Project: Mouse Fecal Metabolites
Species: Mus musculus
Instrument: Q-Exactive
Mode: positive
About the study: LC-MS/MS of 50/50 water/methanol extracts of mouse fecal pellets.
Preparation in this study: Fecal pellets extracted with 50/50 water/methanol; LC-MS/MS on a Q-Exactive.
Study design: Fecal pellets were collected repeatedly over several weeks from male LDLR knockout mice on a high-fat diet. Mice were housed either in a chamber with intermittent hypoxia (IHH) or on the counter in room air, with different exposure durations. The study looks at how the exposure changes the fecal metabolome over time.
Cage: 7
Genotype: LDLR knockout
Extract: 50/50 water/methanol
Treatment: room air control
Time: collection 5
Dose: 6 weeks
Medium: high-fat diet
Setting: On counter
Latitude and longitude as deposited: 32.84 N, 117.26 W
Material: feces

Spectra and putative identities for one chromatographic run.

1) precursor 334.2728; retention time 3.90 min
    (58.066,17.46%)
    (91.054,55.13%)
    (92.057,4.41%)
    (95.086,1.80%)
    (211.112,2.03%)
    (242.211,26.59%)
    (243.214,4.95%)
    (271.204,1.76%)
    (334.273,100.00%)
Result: Likely formula C21H36NO2 ([M]+, ion C21H36NO2+). Likely class: Benzene and substituted derivatives.
Peak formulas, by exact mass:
- 58.066 C3H8N+
- 91.054 C7H7+
- 242.211 C14H28NO2+
- 334.273 precursor
Possible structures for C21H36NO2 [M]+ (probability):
- C[N+](C)(CCCCCCCCCCCC(=O)O)Cc1ccccc1 (in silico): 22%
- something else: 78%

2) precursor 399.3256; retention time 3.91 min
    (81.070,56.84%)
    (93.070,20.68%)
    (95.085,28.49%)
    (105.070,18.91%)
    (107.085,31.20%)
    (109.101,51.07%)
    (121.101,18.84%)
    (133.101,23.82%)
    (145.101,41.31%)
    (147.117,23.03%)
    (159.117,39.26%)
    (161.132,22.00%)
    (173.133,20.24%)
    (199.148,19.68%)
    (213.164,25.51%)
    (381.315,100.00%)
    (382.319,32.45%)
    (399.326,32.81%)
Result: The ion is C27H43O2+. Likely class: Steroids and steroid derivatives.
Peak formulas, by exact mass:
- 81.070 C6H9+
- 93.070 C7H9+
- 95.085 C7H11+
- 105.070 C8H9+
- 107.085 C8H11+
- 109.101 C8H13+
- 121.101 C9H13+
- 133.101 C10H13+
- 145.101 C11H13+
- 147.117 C11H15+
- 159.117 C12H15+
- 161.132 C12H17+
- 173.133 C13H17+
- 199.148 C15H19+
- 213.164 C16H21+
- 381.315 C27H41O+
- 399.326 precursor

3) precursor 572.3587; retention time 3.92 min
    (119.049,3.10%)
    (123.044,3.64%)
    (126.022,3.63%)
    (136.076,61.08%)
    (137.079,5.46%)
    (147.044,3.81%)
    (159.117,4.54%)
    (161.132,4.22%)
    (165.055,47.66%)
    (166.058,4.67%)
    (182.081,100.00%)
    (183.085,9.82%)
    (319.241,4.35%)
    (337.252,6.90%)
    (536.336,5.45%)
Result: Likely formula C33H49NO7 ([M+H]+, ion C33H50NO7+). Likely class: Steroids and steroid derivatives.
Peak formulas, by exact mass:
- 136.076 C8H10NO+
- 159.117 C12H15+
- 161.132 C12H17+
- 165.055 C9H9O3+
- 182.081 C9H12NO3+
- 319.241 C24H31+
- 337.252 C24H33O+
- 536.336 C33H46NO5+

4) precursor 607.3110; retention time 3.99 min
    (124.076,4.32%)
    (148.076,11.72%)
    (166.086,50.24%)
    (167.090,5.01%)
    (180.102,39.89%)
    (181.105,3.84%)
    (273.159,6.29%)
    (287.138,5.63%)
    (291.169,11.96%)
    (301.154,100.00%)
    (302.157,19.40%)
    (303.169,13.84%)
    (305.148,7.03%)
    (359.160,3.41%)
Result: Likely formula C33H42N4O7 ([M+H]+, ion C33H43N4O7+). Likely class: Tetrapyrroles and derivatives.
Peak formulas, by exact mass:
- 124.076 C7H10NO+
- 148.076 C9H10NO+
- 166.086 C9H12NO2+
- 180.102 C10H14NO2+
- 273.159 C16H21N2O2+
- 287.138 C16H19N2O3+
- 291.169 C16H23N2O3+
- 301.154 C17H21N2O3+
- 305.148 C16H21N2O4+

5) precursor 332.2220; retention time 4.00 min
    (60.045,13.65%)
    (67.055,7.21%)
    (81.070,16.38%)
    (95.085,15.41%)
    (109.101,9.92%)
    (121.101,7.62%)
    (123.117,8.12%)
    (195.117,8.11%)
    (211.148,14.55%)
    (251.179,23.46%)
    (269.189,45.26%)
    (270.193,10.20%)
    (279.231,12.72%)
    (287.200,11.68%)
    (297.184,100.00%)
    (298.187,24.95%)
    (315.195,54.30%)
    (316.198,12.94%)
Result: Likely formula C20H26O3 ([M+NH4]+, ion C20H30NO3+).
Peak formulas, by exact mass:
- 67.055 C5H7+
- 81.070 C6H9+
- 95.085 C7H11+
- 109.101 C8H13+
- 121.101 C9H13+
- 123.117 C9H15+
- 211.148 C16H19+
- 251.179 C19H23+
- 269.189 C19H25O+
- 287.200 C19H27O2+
- 297.184 C20H25O2+
- 315.195 C20H27O3+

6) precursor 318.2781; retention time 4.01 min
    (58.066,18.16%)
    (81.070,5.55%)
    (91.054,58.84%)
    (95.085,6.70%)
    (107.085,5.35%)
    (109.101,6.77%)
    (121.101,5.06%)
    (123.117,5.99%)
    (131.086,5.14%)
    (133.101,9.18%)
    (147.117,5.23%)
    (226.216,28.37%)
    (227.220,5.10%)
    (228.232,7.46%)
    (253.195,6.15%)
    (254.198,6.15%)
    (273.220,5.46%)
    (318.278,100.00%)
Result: Likely formula C21H36NO ([M]+, ion C21H36NO+). Likely class: Benzene and substituted derivatives.
Peak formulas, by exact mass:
- 58.066 C3H8N+
- 81.070 C6H9+
- 91.054 C7H7+
- 95.085 C7H11+
- 107.085 C8H11+
- 109.101 C8H13+
- 121.101 C9H13+
- 123.117 C9H15+
- 131.086 C10H11+
- 133.101 C10H13+
- 147.117 C11H15+
- 226.216 C14H28NO+
- 228.232 C14H30NO+
- 273.220 C19H29O+
- 318.278 precursor
Possible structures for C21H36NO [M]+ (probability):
- CC(=O)CCCCCCCCCC[N+](C)(C)Cc1ccccc1 (in silico): 17%
- something else: 83%

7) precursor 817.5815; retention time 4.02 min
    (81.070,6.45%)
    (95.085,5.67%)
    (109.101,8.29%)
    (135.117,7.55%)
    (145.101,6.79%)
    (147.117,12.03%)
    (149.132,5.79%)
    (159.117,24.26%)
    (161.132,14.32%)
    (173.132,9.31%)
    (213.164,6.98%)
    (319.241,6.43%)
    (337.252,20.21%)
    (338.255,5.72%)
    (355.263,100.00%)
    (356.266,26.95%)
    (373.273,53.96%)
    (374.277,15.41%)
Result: The ion is C48H81O10+. Likely class: Steroids and steroid derivatives.
Peak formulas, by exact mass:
- 81.070 C6H9+
- 95.085 C7H11+
- 109.101 C8H13+
- 135.117 C10H15+
- 145.101 C11H13+
- 147.117 C11H15+
- 149.132 C11H17+
- 159.117 C12H15+
- 161.132 C12H17+
- 173.132 C13H17+
- 213.164 C16H21+
- 319.241 C24H31+
- 337.252 C24H33O+
- 355.263 C24H35O2+
- 373.273 C24H37O3+
Possible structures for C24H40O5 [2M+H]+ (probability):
- Muricholic acid, CC(CCC(=O)O)C1CCC2C3C(O)C(O)C4CC(O)CCC4(C)C3CCC12C: 30%
- something else: 70%

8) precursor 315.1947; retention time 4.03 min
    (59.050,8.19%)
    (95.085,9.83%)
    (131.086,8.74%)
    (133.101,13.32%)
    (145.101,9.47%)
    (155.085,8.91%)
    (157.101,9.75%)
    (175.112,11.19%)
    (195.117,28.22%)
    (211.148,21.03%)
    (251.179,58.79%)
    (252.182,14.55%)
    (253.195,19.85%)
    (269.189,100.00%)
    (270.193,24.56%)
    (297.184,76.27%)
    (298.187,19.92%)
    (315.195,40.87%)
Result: The ion is C20H27O3+. Likely class: Prenol lipids.
Peak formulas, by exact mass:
- 59.050 C3H7O+
- 95.085 C7H11+
- 131.086 C10H11+
- 133.101 C10H13+
- 145.101 C11H13+
- 155.085 C12H11+
- 157.101 C12H13+
- 175.112 C12H15O+
- 195.117 C15H15+
- 211.148 C16H19+
- 251.179 C19H23+
- 253.195 C19H25+
- 269.189 C19H25O+
- 297.184 C20H25O2+
- 315.195 precursor

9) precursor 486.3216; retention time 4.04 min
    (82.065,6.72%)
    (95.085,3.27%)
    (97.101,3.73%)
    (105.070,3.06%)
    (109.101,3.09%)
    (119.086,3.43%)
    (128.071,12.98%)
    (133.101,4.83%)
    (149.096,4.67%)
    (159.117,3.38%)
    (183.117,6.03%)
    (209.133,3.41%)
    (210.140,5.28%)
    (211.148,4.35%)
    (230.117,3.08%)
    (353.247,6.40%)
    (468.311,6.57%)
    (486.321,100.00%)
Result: The ion is C29H44NO5+.
Peak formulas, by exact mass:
- 82.065 C5H8N+
- 95.085 C7H11+
- 97.101 C7H13+
- 105.070 C8H9+
- 109.101 C8H13+
- 119.086 C9H11+
- 128.071 C6H10NO2+
- 133.101 C10H13+
- 149.096 C10H13O+
- 159.117 C12H15+
- 183.117 C14H15+
- 209.133 C16H17+
- 210.140 C16H18+•
- 211.148 C16H19+
- 230.117 C14H16NO2+
- 353.247 C24H33O2+
- 468.311 C29H42NO4+
- 486.321 precursor

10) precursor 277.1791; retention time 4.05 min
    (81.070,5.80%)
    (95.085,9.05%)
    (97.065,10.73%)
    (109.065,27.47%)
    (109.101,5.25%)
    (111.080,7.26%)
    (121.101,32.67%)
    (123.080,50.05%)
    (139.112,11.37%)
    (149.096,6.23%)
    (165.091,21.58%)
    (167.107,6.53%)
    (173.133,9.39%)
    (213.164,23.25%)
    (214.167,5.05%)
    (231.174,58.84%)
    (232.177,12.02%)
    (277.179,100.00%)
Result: The ion is C17H25O3+.
Peak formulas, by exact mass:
- 81.070 C6H9+
- 95.085 C7H11+
- 97.065 C6H9O+
- 109.065 C7H9O+
- 109.101 C8H13+
- 111.080 C7H11O+
- 121.101 C9H13+
- 123.080 C8H11O+
- 139.112 C9H15O+
- 149.096 C10H13O+
- 165.091 C10H13O2+
- 167.107 C10H15O2+
- 173.133 C13H17+
- 213.164 C16H21+
- 231.174 C16H23O+
- 277.179 precursor

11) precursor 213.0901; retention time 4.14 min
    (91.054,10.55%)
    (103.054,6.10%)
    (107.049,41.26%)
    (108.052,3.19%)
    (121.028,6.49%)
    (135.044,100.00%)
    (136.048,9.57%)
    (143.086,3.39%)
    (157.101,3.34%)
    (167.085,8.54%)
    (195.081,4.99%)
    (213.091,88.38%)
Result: The ion is C14H13O2+. Likely class: Stilbenes.
Peak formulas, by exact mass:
- 91.054 C7H7+
- 103.054 C8H7+
- 107.049 C7H7O+
- 121.028 C7H5O2+
- 135.044 C8H7O2+
- 167.085 C13H11+
- 195.081 C14H11O+
- 213.091 precursor

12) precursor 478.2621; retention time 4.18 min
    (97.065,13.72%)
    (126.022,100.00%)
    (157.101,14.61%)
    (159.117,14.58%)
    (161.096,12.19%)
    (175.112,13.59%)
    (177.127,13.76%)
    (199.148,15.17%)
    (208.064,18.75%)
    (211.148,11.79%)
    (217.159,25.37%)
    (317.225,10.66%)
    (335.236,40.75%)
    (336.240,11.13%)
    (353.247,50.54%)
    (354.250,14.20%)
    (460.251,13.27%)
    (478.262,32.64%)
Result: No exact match. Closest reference: taurohyocholic acid, CC(CCC(=O)NCCS(=O)(=O)O)C1CCC2C3C(O)C(O)C4CC(O)CCC4(C)C3CCC12C ([M+H-2H2O]+ 480.2778), shifted by -2.0157 (-H2). Ion formula C26H40NO5S+. Treat the relationship as a lead only.
Peak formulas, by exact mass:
- 126.022 C2H8NO3S+
- 157.101 C12H13+
- 159.117 C12H15+
- 161.096 C11H13O+
- 175.112 C12H15O+
- 177.127 C12H17O+
- 199.148 C15H19+
- 208.064 C7H14NO4S+
- 211.148 C16H19+
- 317.225 C24H29+
- 335.236 C24H31O+
- 353.247 C24H33O2+
- 460.251 C26H38NO4S+
- 478.262 precursor

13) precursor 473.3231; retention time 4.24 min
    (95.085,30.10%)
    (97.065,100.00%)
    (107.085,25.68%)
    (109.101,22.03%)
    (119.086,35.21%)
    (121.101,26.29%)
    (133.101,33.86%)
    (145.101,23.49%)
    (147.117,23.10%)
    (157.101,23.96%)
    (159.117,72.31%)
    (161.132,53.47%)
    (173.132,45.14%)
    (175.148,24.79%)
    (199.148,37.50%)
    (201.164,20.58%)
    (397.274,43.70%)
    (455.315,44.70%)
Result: The ion is C29H45O5+.
Peak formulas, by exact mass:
- 95.085 C7H11+
- 97.065 C6H9O+
- 107.085 C8H11+
- 109.101 C8H13+
- 119.086 C9H11+
- 121.101 C9H13+
- 133.101 C10H13+
- 145.101 C11H13+
- 147.117 C11H15+
- 157.101 C12H13+
- 159.117 C12H15+
- 161.132 C12H17+
- 173.132 C13H17+
- 175.148 C13H19+
- 199.148 C15H19+
- 201.164 C15H21+
- 397.274 C26H37O3+
- 455.315 C29H43O4+

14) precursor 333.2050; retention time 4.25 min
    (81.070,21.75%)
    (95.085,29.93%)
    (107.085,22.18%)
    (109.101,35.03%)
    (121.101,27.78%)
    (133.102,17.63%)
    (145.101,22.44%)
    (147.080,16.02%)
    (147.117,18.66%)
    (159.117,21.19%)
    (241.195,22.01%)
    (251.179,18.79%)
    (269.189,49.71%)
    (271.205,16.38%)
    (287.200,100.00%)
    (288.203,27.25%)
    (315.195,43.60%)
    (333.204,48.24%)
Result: Likely formula C20H28O4 ([M+H]+, ion C20H29O4+). Likely class: Prenol lipids.
Peak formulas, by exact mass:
- 81.070 C6H9+
- 95.085 C7H11+
- 107.085 C8H11+
- 109.101 C8H13+
- 121.101 C9H13+
- 133.102 C10H13+
- 145.101 C11H13+
- 147.080 C10H11O+
- 147.117 C11H15+
- 159.117 C12H15+
- 241.195 C18H25+
- 251.179 C19H23+
- 269.189 C19H25O+
- 271.205 C19H27O+
- 287.200 C19H27O2+
- 315.195 C20H27O3+
- 333.204 precursor

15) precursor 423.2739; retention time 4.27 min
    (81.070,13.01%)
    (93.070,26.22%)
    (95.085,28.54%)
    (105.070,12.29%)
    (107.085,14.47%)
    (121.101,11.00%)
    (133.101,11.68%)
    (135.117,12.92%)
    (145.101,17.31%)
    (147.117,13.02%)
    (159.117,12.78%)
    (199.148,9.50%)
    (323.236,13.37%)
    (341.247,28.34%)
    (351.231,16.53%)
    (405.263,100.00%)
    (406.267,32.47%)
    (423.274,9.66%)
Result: Likely formula C24H38O6 ([M+H]+, ion C24H39O6+).
Peak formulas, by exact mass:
- 81.070 C6H9+
- 93.070 C7H9+
- 95.085 C7H11+
- 105.070 C8H9+
- 107.085 C8H11+
- 121.101 C9H13+
- 133.101 C10H13+
- 135.117 C10H15+
- 145.101 C11H13+
- 147.117 C11H15+
- 159.117 C12H15+
- 199.148 C15H19+
- 323.236 C23H31O+
- 341.247 C23H33O2+
- 351.231 C24H31O2+
- 405.263 C24H37O5+
- 423.274 precursor

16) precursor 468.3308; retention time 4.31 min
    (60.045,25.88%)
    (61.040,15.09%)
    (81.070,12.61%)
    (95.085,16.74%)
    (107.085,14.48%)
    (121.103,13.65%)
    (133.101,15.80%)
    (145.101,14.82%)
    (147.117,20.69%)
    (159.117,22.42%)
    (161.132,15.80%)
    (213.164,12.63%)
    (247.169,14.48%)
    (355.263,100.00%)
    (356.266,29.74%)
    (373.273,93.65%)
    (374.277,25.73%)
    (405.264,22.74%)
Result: The ion is C26H46NO6+. Likely class: Steroids and steroid derivatives.
Peak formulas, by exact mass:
- 81.070 C6H9+
- 95.085 C7H11+
- 107.085 C8H11+
- 133.101 C10H13+
- 145.101 C11H13+
- 147.117 C11H15+
- 159.117 C12H15+
- 161.132 C12H17+
- 213.164 C16H21+
- 247.169 C16H23O2+
- 355.263 C24H35O2+
- 373.273 C24H37O3+
- 405.264 C24H37O5+

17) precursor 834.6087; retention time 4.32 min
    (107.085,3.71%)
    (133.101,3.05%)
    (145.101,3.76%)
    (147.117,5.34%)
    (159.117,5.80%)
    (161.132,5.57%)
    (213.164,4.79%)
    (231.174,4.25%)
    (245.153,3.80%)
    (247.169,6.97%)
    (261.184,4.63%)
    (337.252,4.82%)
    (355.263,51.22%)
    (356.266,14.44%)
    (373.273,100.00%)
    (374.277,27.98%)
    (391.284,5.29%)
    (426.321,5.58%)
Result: The ion is C48H84NO10+.
Peak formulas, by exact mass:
- 147.117 C11H15+
- 159.117 C12H15+
- 161.132 C12H17+
- 213.164 C16H21+
- 231.174 C16H23O+
- 247.169 C16H23O2+
- 261.184 C17H25O2+
- 337.252 C24H33O+
- 355.263 C24H35O2+
- 373.273 C24H37O3+
- 391.284 C24H39O4+
- 426.321 C24H44NO5+

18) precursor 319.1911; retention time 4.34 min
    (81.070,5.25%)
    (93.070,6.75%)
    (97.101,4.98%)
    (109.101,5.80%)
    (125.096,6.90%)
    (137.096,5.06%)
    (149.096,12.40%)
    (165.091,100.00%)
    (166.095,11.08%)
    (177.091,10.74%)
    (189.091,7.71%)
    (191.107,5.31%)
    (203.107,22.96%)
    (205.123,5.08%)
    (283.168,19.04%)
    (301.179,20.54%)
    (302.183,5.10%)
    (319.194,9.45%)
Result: The ion is C19H27O4+.
Peak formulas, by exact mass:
- 81.070 C6H9+
- 93.070 C7H9+
- 97.101 C7H13+
- 109.101 C8H13+
- 125.096 C8H13O+
- 137.096 C9H13O+
- 149.096 C10H13O+
- 165.091 C10H13O2+
- 177.091 C11H13O2+
- 189.091 C12H13O2+
- 191.107 C12H15O2+
- 203.107 C13H15O2+
- 205.123 C13H17O2+
- 283.168 C19H23O2+
- 301.179 C19H25O3+

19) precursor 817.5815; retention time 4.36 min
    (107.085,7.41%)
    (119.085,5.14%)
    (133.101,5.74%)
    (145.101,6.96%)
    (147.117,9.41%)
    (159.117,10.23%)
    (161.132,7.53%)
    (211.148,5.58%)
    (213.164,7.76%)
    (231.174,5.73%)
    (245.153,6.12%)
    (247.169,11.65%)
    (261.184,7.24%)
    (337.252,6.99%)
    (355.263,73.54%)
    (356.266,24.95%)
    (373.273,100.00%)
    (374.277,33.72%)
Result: The ion is C48H81O10+. Likely class: Steroids and steroid derivatives.
Peak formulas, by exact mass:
- 107.085 C8H11+
- 119.085 C9H11+
- 133.101 C10H13+
- 145.101 C11H13+
- 147.117 C11H15+
- 159.117 C12H15+
- 161.132 C12H17+
- 211.148 C16H19+
- 213.164 C16H21+
- 231.174 C16H23O+
- 245.153 C16H21O2+
- 247.169 C16H23O2+
- 261.184 C17H25O2+
- 337.252 C24H33O+
- 355.263 C24H35O2+
- 373.273 C24H37O3+
Possible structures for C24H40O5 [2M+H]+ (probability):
- cholic acid, CC(CCC(=O)O)C1CCC2C3C(O)CC4CC(O)CCC4(C)C3CC(O)C12C: 30%
- something else: 70%

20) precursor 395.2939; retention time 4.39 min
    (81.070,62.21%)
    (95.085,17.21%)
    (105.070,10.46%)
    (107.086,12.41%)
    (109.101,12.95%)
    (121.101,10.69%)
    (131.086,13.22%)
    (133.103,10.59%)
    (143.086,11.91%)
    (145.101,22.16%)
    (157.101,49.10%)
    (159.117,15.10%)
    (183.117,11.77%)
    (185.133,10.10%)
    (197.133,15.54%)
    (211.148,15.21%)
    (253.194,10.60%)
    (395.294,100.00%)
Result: The ion is C27H39O2+. Likely class: Steroids and steroid derivatives.
Peak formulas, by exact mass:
- 81.070 C6H9+
- 95.085 C7H11+
- 105.070 C8H9+
- 107.086 C8H11+
- 109.101 C8H13+
- 121.101 C9H13+
- 131.086 C10H11+
- 143.086 C11H11+
- 145.101 C11H13+
- 157.101 C12H13+
- 159.117 C12H15+
- 183.117 C14H15+
- 185.133 C14H17+
- 197.133 C15H17+
- 211.148 C16H19+
- 253.194 C19H25+
- 395.294 precursor

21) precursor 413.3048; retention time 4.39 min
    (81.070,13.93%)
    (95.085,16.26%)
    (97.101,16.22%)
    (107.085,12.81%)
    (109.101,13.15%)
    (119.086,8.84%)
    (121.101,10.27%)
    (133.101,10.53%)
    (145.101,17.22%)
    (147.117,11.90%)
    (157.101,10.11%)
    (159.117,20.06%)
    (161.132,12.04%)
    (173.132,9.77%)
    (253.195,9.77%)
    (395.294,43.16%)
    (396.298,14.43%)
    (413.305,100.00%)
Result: The ion is C27H41O3+. Likely class: Steroids and steroid derivatives.
Peak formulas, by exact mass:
- 81.070 C6H9+
- 95.085 C7H11+
- 97.101 C7H13+
- 107.085 C8H11+
- 109.101 C8H13+
- 119.086 C9H11+
- 121.101 C9H13+
- 133.101 C10H13+
- 145.101 C11H13+
- 147.117 C11H15+
- 157.101 C12H13+
- 159.117 C12H15+
- 161.132 C12H17+
- 173.132 C13H17+
- 253.195 C19H25+
- 395.294 C27H39O2+
- 413.305 precursor

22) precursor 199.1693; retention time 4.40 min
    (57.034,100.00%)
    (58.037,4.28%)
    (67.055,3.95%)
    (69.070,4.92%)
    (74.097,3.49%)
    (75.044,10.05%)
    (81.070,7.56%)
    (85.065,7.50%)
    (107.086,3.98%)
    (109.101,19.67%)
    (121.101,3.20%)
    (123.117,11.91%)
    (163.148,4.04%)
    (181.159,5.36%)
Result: The ion is C12H23O2+.
Peak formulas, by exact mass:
- 57.034 C3H5O+
- 69.070 C5H9+
- 75.044 C3H7O2+
- 81.070 C6H9+
- 85.065 C5H9O+
- 109.101 C8H13+
- 123.117 C9H15+
- 163.148 C12H19+
- 181.159 C12H21O+

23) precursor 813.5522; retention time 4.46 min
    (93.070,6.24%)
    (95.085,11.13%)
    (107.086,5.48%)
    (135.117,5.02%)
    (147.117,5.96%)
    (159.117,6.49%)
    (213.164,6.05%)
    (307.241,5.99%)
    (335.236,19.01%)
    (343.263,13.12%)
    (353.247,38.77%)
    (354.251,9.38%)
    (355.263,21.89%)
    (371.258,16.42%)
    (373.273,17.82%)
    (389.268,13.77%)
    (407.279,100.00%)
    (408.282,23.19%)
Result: The ion is C48H77O10+. Likely class: Steroids and steroid derivatives.
Peak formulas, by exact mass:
- 93.070 C7H9+
- 95.085 C7H11+
- 107.086 C8H11+
- 135.117 C10H15+
- 147.117 C11H15+
- 159.117 C12H15+
- 213.164 C16H21+
- 307.241 C23H31+
- 335.236 C24H31O+
- 343.263 C23H35O2+
- 353.247 C24H33O2+
- 355.263 C24H35O2+
- 371.258 C24H35O3+
- 373.273 C24H37O3+
- 389.268 C24H37O4+
- 407.279 C24H39O5+

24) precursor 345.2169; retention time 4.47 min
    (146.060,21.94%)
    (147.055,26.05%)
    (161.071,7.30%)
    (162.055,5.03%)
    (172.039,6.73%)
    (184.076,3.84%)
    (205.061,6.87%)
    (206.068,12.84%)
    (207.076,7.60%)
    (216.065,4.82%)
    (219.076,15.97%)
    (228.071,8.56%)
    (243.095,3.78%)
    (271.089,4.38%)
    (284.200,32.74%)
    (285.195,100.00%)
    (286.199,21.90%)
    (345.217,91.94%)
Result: Likely formula C20H28N2O3 ([M+H]+, ion C20H29N2O3+).
Peak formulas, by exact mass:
- 146.060 C9H8NO+
- 147.055 C8H7N2O+
- 161.071 C9H9N2O+
- 162.055 C9H8NO2+
- 172.039 C10H6NO2+
- 205.061 C10H9N2O3+
- 206.068 C10H10N2O3+•
- 207.076 C10H11N2O3+
- 216.065 C12H10NO3+
- 219.076 C11H11N2O3+
- 284.200 C19H26NO+
- 285.195 C18H25N2O+
- 345.217 precursor

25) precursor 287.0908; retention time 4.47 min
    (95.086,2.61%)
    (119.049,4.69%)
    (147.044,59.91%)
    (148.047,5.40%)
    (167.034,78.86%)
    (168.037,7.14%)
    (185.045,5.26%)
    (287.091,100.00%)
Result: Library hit: Sakuranetin; C16H14O5; [M+H]+; COc1cc(O)c2c(c1)OC(c1ccc(O)cc1)CC2=O. Belongs to Phenylpropanoids and polyketides > Flavonoids.
Peak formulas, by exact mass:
- 119.049 C8H7O+
- 147.044 C9H7O2+
- 167.034 C8H7O4+
- 287.091 precursor

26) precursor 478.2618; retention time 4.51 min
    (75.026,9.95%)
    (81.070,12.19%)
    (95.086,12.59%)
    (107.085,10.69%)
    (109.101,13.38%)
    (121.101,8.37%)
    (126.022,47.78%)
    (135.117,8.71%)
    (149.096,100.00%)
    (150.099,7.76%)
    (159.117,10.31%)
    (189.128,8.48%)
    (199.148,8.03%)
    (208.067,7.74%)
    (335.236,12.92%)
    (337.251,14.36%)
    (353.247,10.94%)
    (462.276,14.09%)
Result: Best ion formula, uncertain: C26H40NO5S+. Likely class: Steroids and steroid derivatives.
Peak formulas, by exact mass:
- 75.026 C3H7S+
- 81.070 C6H9+
- 95.086 C7H11+
- 107.085 C8H11+
- 109.101 C8H13+
- 121.101 C9H13+
- 126.022 C2H8NO3S+
- 135.117 C10H15+
- 149.096 C10H13O+
- 159.117 C12H15+
- 189.128 C13H17O+
- 199.148 C15H19+
- 335.236 C24H31O+
- 337.251 C24H33O+
- 353.247 C24H33O2+

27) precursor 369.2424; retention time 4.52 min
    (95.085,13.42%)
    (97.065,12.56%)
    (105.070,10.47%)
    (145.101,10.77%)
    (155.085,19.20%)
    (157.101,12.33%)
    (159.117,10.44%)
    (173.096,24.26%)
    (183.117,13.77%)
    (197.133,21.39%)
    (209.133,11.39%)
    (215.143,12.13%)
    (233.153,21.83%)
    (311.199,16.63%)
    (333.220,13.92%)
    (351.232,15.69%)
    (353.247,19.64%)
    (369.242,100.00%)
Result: The ion is C24H33O3+. Likely class: Steroids and steroid derivatives.
Peak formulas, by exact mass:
- 95.085 C7H11+
- 97.065 C6H9O+
- 105.070 C8H9+
- 145.101 C11H13+
- 155.085 C12H11+
- 157.101 C12H13+
- 159.117 C12H15+
- 173.096 C12H13O+
- 183.117 C14H15+
- 197.133 C15H17+
- 209.133 C16H17+
- 215.143 C15H19O+
- 233.153 C15H21O2+
- 311.199 C21H27O2+
- 333.220 C24H29O+
- 351.232 C24H31O2+
- 369.242 precursor

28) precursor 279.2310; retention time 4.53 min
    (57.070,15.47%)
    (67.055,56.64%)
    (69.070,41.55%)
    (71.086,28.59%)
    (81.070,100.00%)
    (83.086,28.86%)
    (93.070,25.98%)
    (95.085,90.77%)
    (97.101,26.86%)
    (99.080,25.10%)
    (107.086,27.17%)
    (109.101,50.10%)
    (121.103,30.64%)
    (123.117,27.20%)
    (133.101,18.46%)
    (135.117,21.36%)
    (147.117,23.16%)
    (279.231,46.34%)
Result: The ion is C18H31O2+. Likely class: Fatty Acyls.
Peak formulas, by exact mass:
- 57.070 C4H9+
- 67.055 C5H7+
- 69.070 C5H9+
- 71.086 C5H11+
- 81.070 C6H9+
- 83.086 C6H11+
- 93.070 C7H9+
- 95.085 C7H11+
- 97.101 C7H13+
- 99.080 C6H11O+
- 107.086 C8H11+
- 109.101 C8H13+
- 123.117 C9H15+
- 133.101 C10H13+
- 135.117 C10H15+
- 147.117 C11H15+
- 279.231 precursor

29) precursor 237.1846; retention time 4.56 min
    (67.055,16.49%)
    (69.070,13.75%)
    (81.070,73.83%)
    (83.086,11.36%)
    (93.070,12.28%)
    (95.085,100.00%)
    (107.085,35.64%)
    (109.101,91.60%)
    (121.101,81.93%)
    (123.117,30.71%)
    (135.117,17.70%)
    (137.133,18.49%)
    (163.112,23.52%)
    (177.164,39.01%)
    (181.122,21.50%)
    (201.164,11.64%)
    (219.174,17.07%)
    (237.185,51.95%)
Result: The ion is C15H25O2+.
Peak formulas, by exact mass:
- 67.055 C5H7+
- 69.070 C5H9+
- 81.070 C6H9+
- 83.086 C6H11+
- 93.070 C7H9+
- 95.085 C7H11+
- 107.085 C8H11+
- 109.101 C8H13+
- 121.101 C9H13+
- 123.117 C9H15+
- 135.117 C10H15+
- 137.133 C10H17+
- 163.112 C11H15O+
- 177.164 C13H21+
- 181.122 C11H17O2+
- 201.164 C15H21+
- 219.174 C15H23O+
- 237.185 precursor
